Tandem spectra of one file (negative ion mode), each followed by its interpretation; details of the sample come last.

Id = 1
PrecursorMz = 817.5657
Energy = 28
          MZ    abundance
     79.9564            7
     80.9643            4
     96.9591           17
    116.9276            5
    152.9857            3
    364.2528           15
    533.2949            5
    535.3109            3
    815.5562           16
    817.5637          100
Unassigned.

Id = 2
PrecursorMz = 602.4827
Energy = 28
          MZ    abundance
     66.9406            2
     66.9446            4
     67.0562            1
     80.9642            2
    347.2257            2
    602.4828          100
No annotation.

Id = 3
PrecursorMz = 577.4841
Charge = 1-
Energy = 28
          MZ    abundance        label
    223.1700           16  C14H23O2-
    277.2171           11  C18H29O2-
    281.2487           12  C18H33O2-
    295.2277           41  C18H31O3-
    297.2433           14  C18H33O3-
    299.2592           12  C18H35O3-
    517.5000           11
    561.4893           13
    575.4689            9
    577.4840          100 C36H65O5- (precursor)
The ion is C36H65O5-.

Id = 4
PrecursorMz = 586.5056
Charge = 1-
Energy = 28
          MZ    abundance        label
     80.9642           15
     84.0445           60    C4H6NO-
    100.0394           15   C4H6NO2-
    225.2220           16   C15H29O-
    280.2639           17  C18H34NO-
    296.2594           25 C18H34NO2-
    328.2856          100 C19H38NO3-
    329.2891           19
    540.4998           74 C33H66NO4- loss of CH2O2
    541.5037           22
The ion is C34H68NO6-. Likely class: Sphingolipids.
